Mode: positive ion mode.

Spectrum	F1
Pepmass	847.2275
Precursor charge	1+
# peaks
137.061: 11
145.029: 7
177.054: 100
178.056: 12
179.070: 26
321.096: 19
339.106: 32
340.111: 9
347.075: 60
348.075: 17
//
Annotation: Ion formula C39H43O21+; adduct and structure open. Class: Flavonoids. Confidence 0.99. RT 286 s.
Peak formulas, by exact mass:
347.075: C17H15O8+
339.106: C16H19O8+
321.096: C16H17O7+
179.070: C10H11O3+
177.054: C10H9O3+
145.029: C9H5O2+

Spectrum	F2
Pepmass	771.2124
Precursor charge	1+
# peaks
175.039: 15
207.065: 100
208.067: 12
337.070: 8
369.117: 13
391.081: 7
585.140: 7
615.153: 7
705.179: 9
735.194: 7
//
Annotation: Ion formula C37H39O18+; adduct and structure open. Confidence 1.00. RT 254 s.
Peak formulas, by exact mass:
705.179: C36H33O15+
615.153: C26H31O17+
585.140: C25H29O16+
391.081: C22H15O7+
369.117: C17H21O9+
337.070: C19H13O6+
207.065: C11H11O4+
175.039: C10H7O3+

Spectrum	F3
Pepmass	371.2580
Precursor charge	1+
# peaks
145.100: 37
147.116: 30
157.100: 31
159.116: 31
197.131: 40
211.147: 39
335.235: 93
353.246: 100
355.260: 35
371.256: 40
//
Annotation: Ion formula C24H35O3+; adduct and structure open. Class: Steroids and steroid derivatives. May be an in-source fragment. Confidence 1.00. RT 393 s.
Peak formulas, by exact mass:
371.256: precursor
353.246: C24H33O2+
335.235: C24H31O+
211.147: C16H19+
197.131: C15H17+
159.116: C12H15+
157.100: C12H13+
147.116: C11H15+
145.100: C11H13+

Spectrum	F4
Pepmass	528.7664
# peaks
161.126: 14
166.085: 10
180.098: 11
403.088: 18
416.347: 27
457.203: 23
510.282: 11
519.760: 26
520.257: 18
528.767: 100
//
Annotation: Not annotated. RT 319 s.

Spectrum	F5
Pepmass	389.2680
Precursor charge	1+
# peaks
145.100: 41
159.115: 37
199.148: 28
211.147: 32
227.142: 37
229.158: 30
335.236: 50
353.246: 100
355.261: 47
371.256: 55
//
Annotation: Ion formula C24H37O4+; adduct and structure open. Class: Steroids and steroid derivatives. Confidence 1.00. RT 370 s.
Peak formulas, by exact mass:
371.256: C24H35O3+
353.246: C24H33O2+
335.236: C24H31O+
229.158: C16H21O+
227.142: C16H19O+
211.147: C16H19+
199.148: C15H19+
159.115: C12H15+
145.100: C11H13+

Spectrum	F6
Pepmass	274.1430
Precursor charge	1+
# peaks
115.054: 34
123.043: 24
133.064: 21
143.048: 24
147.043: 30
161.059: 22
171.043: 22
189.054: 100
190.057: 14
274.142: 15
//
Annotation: Ion formula C16H20NO3+; adduct and structure open. Confidence 1.00. RT 339 s.
Peak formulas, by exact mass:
274.142: precursor
189.054: C11H9O3+
171.043: C11H7O2+
161.059: C10H9O2+
147.043: C9H7O2+
143.048: C10H7O+
133.064: C9H9O+
123.043: C7H7O2+
115.054: C9H7+

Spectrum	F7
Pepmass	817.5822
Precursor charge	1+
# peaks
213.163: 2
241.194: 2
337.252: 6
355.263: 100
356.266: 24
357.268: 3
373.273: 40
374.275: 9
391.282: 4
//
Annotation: Ion formula C48H81O10+; adduct and structure open. Class: Steroids and steroid derivatives. Confidence 1.00. RT 364 s.
Peak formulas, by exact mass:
391.282: C24H39O4+
373.273: C24H37O3+
355.263: C24H35O2+
337.252: C24H33O+
Candidates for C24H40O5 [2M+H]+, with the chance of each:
0.30 cholic acid, CC(CCC(=O)O)C1CCC2C3C(O)CC4CC(O)CCC4(C)C3CC(O)C12C
0.70 something else

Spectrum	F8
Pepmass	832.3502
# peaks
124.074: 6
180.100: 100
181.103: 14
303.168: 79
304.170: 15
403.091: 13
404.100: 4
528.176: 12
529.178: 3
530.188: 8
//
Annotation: No confident match or formula. RT 322 s.

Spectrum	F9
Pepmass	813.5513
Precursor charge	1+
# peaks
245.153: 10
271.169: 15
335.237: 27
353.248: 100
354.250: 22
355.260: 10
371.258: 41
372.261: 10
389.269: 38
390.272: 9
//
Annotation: Ion formula C48H77O10+; adduct and structure open. Class: Steroids and steroid derivatives. Confidence 1.00. RT 393 s.
Peak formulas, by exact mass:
389.269: C24H37O4+
371.258: C24H35O3+
355.260: C24H35O2+
353.248: C24H33O2+
335.237: C24H31O+
271.169: C18H23O2+
245.153: C16H21O2+

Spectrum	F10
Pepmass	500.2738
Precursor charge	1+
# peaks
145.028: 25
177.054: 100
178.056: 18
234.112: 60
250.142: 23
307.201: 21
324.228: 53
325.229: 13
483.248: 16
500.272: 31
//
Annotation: Likely formula C27H37N3O6 ([M+H]+, ion C27H38N3O6+). Confidence 0.98. RT 247 s.
Peak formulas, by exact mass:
500.272: precursor
483.248: C27H35N2O6+
324.228: C17H30N3O3+
307.201: C17H27N2O3+
250.142: C14H20NO3+
234.112: C13H16NO3+
177.054: C10H9O3+
145.028: C9H5O2+
Candidates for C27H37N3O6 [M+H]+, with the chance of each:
0.10 COc1cc(C=CC(=O)N(CCCN)CCCCNC(=O)CCc2ccc(O)c(OC)c2)ccc1O (in silico)
0.06 COc1cc(C=CC(=O)NCCCNCCCCNC(=O)CCc2ccc(O)c(OC)c2)ccc1O (in silico)
0.03 COc1cc(C=CC(=O)N(CCCCNCCCN)C(=O)CCc2ccc(O)c(OC)c2)ccc1O (in silico)
0.81 something else

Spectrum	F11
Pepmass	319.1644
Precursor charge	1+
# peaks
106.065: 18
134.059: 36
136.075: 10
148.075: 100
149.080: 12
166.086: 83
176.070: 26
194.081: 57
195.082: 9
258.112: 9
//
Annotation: Likely formula C17H22N2O4 ([M+H]+, ion C17H23N2O4+). Confidence 0.86. RT 289 s.
Peak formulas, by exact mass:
258.112: C15H16NO3+
194.081: C10H12NO3+
176.070: C10H10NO2+
166.086: C9H12NO2+
148.075: C9H10NO+
136.075: C8H10NO+
134.059: C8H8NO+
106.065: C7H8N+

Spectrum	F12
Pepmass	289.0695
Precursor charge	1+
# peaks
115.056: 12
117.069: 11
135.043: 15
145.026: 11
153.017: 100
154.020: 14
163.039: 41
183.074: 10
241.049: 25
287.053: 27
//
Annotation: Ion formula C15H13O6+; adduct and structure open. Confidence 1.00. RT 307 s.
Peak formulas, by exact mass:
241.049: C14H9O4+
163.039: C9H7O3+
153.017: C7H5O4+
135.043: C8H7O2+
117.069: C9H9+
Candidates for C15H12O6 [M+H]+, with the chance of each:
0.16 Eriodictyol, O=C1CC(c2ccc(O)c(O)c2)Oc2cc(O)cc(O)c21
0.06 O=C1CC(c2ccc(O)c(O)c2)Oc2ccc(O)c(O)c21
0.04 steppogenin, O=C1CC(c2ccc(O)cc2O)Oc2cc(O)cc(O)c21
0.74 something else

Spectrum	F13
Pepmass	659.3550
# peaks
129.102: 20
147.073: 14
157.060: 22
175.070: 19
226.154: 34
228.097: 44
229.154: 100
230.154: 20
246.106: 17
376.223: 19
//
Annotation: Unknown. RT 267 s.

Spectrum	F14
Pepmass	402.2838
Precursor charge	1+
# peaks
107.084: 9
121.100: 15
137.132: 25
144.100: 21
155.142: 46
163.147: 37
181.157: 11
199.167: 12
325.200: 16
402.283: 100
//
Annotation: Ion formula C21H40NO6+; adduct and structure open. Confidence 0.96. RT 358 s.
Peak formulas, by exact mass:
402.283: precursor
325.200: C18H29O5+
181.157: C12H21O+
163.147: C12H19+
155.142: C10H19O+
137.132: C10H17+
121.100: C9H13+

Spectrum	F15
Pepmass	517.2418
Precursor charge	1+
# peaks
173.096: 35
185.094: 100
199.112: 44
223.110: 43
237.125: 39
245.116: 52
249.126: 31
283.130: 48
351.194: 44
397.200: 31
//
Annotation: Likely formula C28H36O9 ([M+H]+, ion C28H37O9+). Confidence 0.93. RT 390 s.
Peak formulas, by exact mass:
397.200: C24H29O5+
351.194: C23H27O3+
283.130: C18H19O3+
249.126: C18H17O+
245.116: C15H17O3+
237.125: C17H17O+
223.110: C16H15O+
199.112: C14H15O+
185.094: C13H13O+
173.096: C12H13O+

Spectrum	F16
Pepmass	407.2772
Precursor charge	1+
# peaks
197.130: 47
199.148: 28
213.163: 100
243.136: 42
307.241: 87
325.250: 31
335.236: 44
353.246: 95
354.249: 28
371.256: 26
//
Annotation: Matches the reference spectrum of 3-alpha-7-beta-12-keto. Formula C24H38O5, ion [M+H]+, structure CC12CCC(O)CC1CC(O)C1C2CC(=O)C2(C)C(C(C)CCC(=O)O)CCC12. (Lipids and lipid-like molecules / Steroids and steroid derivatives). RT 347 s.
Peak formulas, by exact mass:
371.256: C24H35O3+
353.246: C24H33O2+
335.236: C24H31O+
325.250: C23H33O+
307.241: C23H31+
213.163: C16H21+
199.148: C15H19+
197.130: C15H17+

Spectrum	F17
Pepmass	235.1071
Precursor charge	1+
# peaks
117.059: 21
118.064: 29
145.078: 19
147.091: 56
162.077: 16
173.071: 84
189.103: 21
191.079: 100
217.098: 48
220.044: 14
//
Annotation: Likely formula C12H14N2O3 ([M+H]+, ion C12H15N2O3+). Confidence 0.92. RT 227 s.
Peak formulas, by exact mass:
191.079: C10H11N2O2+
173.071: C10H9N2O+
162.077: C9H10N2O+•
147.091: C9H11N2+
118.064: C8H8N+
Candidates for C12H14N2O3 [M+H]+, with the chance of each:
0.45 4-(2-hydroxyethyl)-6,7-dimethyl-1H-quinoxaline-2,3-dione, Cc1cc2[nH]c(=O)c(=O)n(CCO)c2cc1C
0.16 RH-1, CC1=C(N2CC2)C(=O)C(CO)=C(N2CC2)C1=O
0.39 something else

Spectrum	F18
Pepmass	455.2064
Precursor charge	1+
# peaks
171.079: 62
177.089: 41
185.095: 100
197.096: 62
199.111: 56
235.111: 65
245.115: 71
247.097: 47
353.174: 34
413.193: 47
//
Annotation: Ion formula C26H31O7+; adduct and structure open. Confidence 0.98. RT 377 s.
Peak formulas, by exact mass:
413.193: C24H29O6+
353.174: C22H25O4+
247.097: C14H15O4+
245.115: C15H17O3+
235.111: C17H15O+
199.111: C14H15O+
197.096: C14H13O+
185.095: C13H13O+
177.089: C11H13O2+
171.079: C12H11O+

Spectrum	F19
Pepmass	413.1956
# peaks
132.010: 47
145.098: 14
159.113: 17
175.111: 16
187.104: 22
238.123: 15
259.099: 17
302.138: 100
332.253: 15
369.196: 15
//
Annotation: Not annotated. RT 379 s.

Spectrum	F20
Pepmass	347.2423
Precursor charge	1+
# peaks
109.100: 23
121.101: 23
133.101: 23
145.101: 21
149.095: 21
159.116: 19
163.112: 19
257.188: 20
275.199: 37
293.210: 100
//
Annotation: Likely formula C18H34O6 ([M+H]+, ion C18H35O6+). Confidence 0.95. RT 365 s.
Peak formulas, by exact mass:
293.210: C18H29O3+
275.199: C18H27O2+
257.188: C18H25O+
159.116: C12H15+
149.095: C10H13O+
145.101: C11H13+
133.101: C10H13+
121.101: C9H13+
109.100: C8H13+
Candidates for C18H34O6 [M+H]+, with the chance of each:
0.37 Phloionic acid, O=C(O)CCCCCCCC(O)C(O)CCCCCCCC(=O)O
0.05 13-(2,3-dihydroxycyclopentyl)-6,7-dihydroxytridecanoic acid, O=C(O)CCCCC(O)C(O)CCCCCCC1CCC(O)C1O
0.58 something else

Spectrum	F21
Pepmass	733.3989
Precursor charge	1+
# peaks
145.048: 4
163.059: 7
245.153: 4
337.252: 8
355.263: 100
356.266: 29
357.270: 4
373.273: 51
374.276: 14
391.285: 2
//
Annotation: Ion formula C36H61O15+; adduct and structure open. Class: Steroids and steroid derivatives. Confidence 0.99. RT 375 s.
Peak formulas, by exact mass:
373.273: C24H37O3+
355.263: C24H35O2+
337.252: C24H33O+
163.059: C6H11O5+

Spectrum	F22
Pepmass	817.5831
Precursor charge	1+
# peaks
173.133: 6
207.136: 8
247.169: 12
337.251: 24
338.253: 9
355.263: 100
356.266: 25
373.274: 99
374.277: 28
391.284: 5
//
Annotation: Ion formula C48H81O10+; adduct and structure open. Class: Steroids and steroid derivatives. Confidence 1.00. RT 334 s.
Peak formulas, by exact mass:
391.284: C24H39O4+
373.274: C24H37O3+
355.263: C24H35O2+
337.251: C24H33O+
247.169: C16H23O2+
207.136: C13H19O2+
173.133: C13H17+
Candidates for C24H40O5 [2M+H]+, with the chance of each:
0.30 cholic acid, CC(CCC(=O)O)C1CCC2C3C(O)CC4CC(O)CCC4(C)C3CC(O)C12C
0.70 something else

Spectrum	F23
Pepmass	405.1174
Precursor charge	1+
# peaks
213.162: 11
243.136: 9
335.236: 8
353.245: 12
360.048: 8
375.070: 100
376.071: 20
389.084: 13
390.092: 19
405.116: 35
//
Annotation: Likely formula C20H20O9 ([M+H]+, ion C20H21O9+). Class: Flavonoids. Confidence 0.92. RT 352 s.
Peak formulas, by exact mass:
405.116: precursor
390.092: C19H18O9+•
389.084: C19H17O9+
375.070: C18H15O9+
243.136: C16H19O2+

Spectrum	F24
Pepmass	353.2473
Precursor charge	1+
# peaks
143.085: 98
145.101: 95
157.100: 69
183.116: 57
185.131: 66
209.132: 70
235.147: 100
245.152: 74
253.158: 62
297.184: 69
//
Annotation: Ion formula C24H33O2+; adduct and structure open. Class: Steroids and steroid derivatives. May be an in-source fragment. Confidence 1.00. RT 393 s.
Peak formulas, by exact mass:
297.184: C20H25O2+
253.158: C18H21O+
245.152: C16H21O2+
235.147: C18H19+
209.132: C16H17+
185.131: C14H17+
183.116: C14H15+
157.100: C12H13+
145.101: C11H13+
143.085: C11H11+

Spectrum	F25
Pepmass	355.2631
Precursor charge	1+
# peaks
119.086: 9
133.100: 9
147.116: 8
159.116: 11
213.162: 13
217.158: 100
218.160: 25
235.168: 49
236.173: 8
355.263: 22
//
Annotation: Ion formula C24H35O2+; adduct and structure open. Class: Steroids and steroid derivatives. May be an in-source fragment. Confidence 0.99. RT 332 s.
Peak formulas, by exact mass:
355.263: precursor
235.168: C15H23O2+
217.158: C15H21O+
213.162: C16H21+
159.116: C12H15+
147.116: C11H15+
133.100: C10H13+
119.086: C9H11+

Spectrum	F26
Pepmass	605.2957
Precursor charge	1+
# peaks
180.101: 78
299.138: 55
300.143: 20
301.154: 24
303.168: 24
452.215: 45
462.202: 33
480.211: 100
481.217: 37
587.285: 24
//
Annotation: Likely formula C33H40N4O7 ([M+H]+, ion C33H41N4O7+). Class: Tetrapyrroles and derivatives. Confidence 0.93. RT 374 s.
Peak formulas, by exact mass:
587.285: C33H39N4O6+
480.211: C26H30N3O6+
452.215: C25H30N3O5+
303.168: C17H23N2O3+
301.154: C17H21N2O3+
299.138: C17H19N2O3+
180.101: C10H14NO2+

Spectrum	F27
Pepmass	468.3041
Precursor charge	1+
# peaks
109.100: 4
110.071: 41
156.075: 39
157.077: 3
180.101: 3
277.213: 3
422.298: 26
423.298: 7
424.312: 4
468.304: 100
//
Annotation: Likely formula C24H41N3O6 ([M+H]+, ion C24H42N3O6+). Confidence 0.95. RT 313 s.
Peak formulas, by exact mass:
468.304: precursor
424.312: C23H42N3O4+
422.298: C23H40N3O4+
277.213: C13H29N2O4+
180.101: C10H14NO2+
156.075: C6H10N3O2+
110.071: C5H8N3+
109.100: C8H13+

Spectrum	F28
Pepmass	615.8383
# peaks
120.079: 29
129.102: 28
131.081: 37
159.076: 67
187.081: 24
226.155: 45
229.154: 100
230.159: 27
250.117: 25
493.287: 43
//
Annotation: No annotation. RT 267 s.

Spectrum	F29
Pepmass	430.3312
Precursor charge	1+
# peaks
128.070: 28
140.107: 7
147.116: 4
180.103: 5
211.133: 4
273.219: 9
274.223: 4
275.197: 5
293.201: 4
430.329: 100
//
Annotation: Ion formula C27H44NO3+; adduct and structure open. Confidence 0.97. RT 327 s.
Peak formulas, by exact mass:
430.329: precursor
273.219: C19H29O+
211.133: C12H19O3+
147.116: C11H15+
140.107: C8H14NO+
128.070: C6H10NO2+

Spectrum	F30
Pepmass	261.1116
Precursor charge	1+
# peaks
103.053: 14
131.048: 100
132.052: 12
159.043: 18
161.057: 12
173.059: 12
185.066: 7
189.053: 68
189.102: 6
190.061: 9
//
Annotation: Ion formula C15H17O4+; adduct and structure open. Class: Coumarins and derivatives. Confidence 1.00. RT 285 s.
Peak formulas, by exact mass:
189.053: C11H9O3+
173.059: C11H9O2+
159.043: C10H7O2+
131.048: C9H7O+
103.053: C8H7+

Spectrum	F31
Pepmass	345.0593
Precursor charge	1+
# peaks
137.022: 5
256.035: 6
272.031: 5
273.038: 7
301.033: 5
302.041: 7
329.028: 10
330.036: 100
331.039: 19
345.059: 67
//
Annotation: Ion formula C17H13O8+; adduct and structure open. Class: Flavonoids. Confidence 0.99. RT 384 s.
Peak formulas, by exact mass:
345.059: precursor
330.036: C16H10O8+•
329.028: C16H9O8+
301.033: C15H9O7+
273.038: C14H9O6+
137.022: C7H5O3+

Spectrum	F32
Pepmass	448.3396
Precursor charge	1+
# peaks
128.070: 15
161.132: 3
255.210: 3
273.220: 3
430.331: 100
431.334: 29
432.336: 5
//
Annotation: Ion formula C27H46NO4+; adduct and structure open. Class: Steroids and steroid derivatives. Confidence 1.00. RT 326 s.
Peak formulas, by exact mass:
430.331: C27H44NO3+
128.070: C6H10NO2+

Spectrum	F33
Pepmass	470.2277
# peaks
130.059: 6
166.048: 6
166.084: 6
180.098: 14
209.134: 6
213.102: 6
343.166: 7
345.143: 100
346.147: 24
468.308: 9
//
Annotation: No confident match or formula. RT 338 s.

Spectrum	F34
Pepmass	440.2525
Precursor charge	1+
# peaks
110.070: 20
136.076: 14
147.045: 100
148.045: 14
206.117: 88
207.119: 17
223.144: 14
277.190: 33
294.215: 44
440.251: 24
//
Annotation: Likely formula C25H33N3O4 ([M+H]+, ion C25H34N3O4+). Confidence 0.95. RT 231 s.
Peak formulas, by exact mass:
294.215: C16H28N3O2+
277.190: C16H25N2O2+
223.144: C12H19N2O2+
206.117: C12H16NO2+
147.045: C9H7O2+
136.076: C8H10NO+
110.070: C5H8N3+
Candidates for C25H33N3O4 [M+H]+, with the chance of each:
0.21 O=C(C=Cc1ccc(O)cc1)NCCCCNCCCNC(=O)CCc1ccc(O)cc1 (in silico)
0.79 something else

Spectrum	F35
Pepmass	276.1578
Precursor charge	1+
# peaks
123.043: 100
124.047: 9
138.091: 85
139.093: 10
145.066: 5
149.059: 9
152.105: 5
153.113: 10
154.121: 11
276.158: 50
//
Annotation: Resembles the [M+H]+ spectrum of Piperanine (O=C(C=CCCc1ccc2c(c1)OCO2)N1CCCCC1, m/z 288.1594); the precursor differs by -C. That gives C16H21NO3 ([M+H]+). Treat the relationship as a lead only. RT 324 s.
Peak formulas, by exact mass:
276.158: precursor
154.121: C9H16NO+
152.105: C9H14NO+
149.059: C9H9O2+
138.091: C8H12NO+
123.043: C7H7O2+

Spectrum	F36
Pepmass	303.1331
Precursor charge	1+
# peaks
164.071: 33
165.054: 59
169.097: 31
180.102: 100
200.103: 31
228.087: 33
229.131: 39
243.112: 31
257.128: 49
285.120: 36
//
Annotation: Tentative composition C16H19N2O4+. Confidence 0.74. RT 296 s.
Peak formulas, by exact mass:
285.120: C16H17N2O3+
257.128: C15H17N2O2+
243.112: C14H15N2O2+
229.131: C14H17N2O+
228.087: C13H12N2O2+•
180.102: C10H14NO2+
169.097: C8H13N2O2+
165.054: C9H9O3+
164.071: C9H10NO2+

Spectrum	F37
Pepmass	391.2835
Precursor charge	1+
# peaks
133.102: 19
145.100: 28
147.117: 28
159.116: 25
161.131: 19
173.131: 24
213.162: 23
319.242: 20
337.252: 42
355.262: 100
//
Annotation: [M+H-H2O]+, C24H40O5, OC1CC2C(C(O)CC3CC(O)CCC32C)C2CCC(C(C)CCC(=O)O)C12C, cholic acid [level 2] The isomer 3a,4b,7a-trihydroxy-5b-cholanoic acid (CC(CCC(=O)O)C1CCC2C3C(O)CC4C(O)C(O)CCC4(C)C3CCC12C) fits about as well. Class: Steroids and steroid derivatives. RT 333 s.
Peak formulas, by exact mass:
355.262: C24H35O2+
337.252: C24H33O+
319.242: C24H31+
213.162: C16H21+
173.131: C13H17+
161.131: C12H17+
159.116: C12H15+
147.117: C11H15+
145.100: C11H13+
133.102: C10H13+

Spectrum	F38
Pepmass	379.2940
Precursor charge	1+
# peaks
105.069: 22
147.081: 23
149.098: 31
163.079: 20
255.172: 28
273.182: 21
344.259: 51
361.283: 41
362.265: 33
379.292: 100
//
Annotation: Tentative composition C22H39N2O3+. Confidence 0.72. RT 380 s.
Peak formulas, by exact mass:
379.292: precursor
362.265: C22H36NO3+
361.283: C22H37N2O2+
344.259: C22H34NO2+
105.069: C8H9+

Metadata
Organisms in the study include: Homo sapiens, Rattus norvegicus
Mass spectrometer: maXis
Preparation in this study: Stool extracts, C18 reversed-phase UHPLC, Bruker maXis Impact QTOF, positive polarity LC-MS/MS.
This injection: method: C18 RP-UHPLC, positive mode, Bruker maXis Impact; material: stool
Project: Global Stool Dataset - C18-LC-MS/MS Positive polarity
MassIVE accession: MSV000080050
